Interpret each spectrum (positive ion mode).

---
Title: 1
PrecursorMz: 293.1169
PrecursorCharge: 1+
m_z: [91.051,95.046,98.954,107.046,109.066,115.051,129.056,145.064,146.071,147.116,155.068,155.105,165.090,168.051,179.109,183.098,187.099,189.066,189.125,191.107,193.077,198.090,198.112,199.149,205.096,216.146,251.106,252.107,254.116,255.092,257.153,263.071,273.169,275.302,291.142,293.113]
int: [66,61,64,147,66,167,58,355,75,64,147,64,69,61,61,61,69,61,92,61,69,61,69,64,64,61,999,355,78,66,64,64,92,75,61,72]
Composition C19H17O3+; not identified further. Confidence 0.92. RT = 238 s.
Peak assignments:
- m/z 293.113 precursor
- m/z 263.071 C17H11O3+ (loss of C2H6)
- m/z 251.106 C17H15O2+ (loss of C2H2O)
- m/z 155.068 C8H11O3+ (loss of C11H6)
- m/z 145.064 C10H9O+ (loss of C9H8O2)

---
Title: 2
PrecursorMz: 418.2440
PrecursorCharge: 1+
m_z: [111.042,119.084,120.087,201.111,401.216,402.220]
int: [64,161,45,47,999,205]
Composition C20H36NO8+; not identified further. Another ion of the same compound would help confirm this. Confidence 0.90. RT = 312 s.
Peak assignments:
- m/z 401.216 C20H33O8+ (loss of NH3)
- m/z 201.111 C10H17O4+
- m/z 119.084 C9H11+
- m/z 111.042 C6H7O2+

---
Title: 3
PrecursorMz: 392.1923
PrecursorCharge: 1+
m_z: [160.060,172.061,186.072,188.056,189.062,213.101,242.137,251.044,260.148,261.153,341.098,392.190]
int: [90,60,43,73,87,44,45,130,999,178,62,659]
Likely formula C18H25N5O5 ([M+H]+, ion C18H26N5O5+). Confidence 0.91. RT = 170 s.
Possible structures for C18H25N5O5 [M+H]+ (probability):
- 0.19 CCCCCC(O)c1cnc2c3ncn(C4OC(CO)C(O)C4O)c3ncn12 (in silico)
- 0.12 CCCCCC(O)C#Cc1nc(N)c2ncn(C3OC(CO)C(O)C3O)c2n1
- 0.69 none of these
Peak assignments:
- m/z 213.101 C13H13N2O+ (loss of C5H13N3O4)

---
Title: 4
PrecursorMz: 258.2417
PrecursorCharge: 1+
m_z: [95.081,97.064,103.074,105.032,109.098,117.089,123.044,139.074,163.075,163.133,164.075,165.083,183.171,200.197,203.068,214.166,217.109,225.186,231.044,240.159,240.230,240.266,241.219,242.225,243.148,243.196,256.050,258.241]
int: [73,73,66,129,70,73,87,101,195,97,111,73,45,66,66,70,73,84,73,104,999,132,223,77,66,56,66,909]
Composition C15H32NO2+; not identified further. Confidence 0.98. RT = 330 s.
Peak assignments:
- m/z 258.241 precursor
- m/z 240.230 C15H30NO+ (loss of H2O)
- m/z 183.171 C12H23O+ (loss of C3H9NO)
- m/z 117.089 C6H13O2+ (loss of C9H19N)
- m/z 103.074 C5H11O2+ (loss of C10H21N)
- m/z 97.064 C6H9O+ (loss of C9H23NO)

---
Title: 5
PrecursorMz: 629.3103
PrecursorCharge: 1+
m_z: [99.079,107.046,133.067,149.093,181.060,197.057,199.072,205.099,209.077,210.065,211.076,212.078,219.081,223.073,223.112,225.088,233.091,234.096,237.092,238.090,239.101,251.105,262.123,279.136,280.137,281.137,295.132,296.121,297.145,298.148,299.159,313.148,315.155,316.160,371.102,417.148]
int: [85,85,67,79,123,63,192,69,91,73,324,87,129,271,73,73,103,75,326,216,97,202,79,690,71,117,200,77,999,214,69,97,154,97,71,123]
Composition C38H45O8+; not identified further. Confidence 0.99. RT = 227 s.
Peak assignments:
- m/z 417.148 C22H25O8+
- m/z 315.155 C19H23O4+
- m/z 297.145 C19H21O3+
- m/z 295.132 C19H19O3+
- m/z 281.137 C15H21O5+
- m/z 279.136 C19H19O2+
- m/z 251.105 C17H15O2+
- m/z 237.092 C16H13O2+
- m/z 225.088 C15H13O2+
- m/z 223.112 C16H15O+
- m/z 223.073 C15H11O2+
- m/z 219.081 C16H11O+
- m/z 211.076 C14H11O2+
- m/z 205.099 C16H13+
- m/z 199.072 C13H11O2+
- m/z 197.057 C13H9O2+
- m/z 99.079 C6H11O+

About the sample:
Organism: Homo sapiens
Mass spectrometer: maXis
Material: skin swab
Project: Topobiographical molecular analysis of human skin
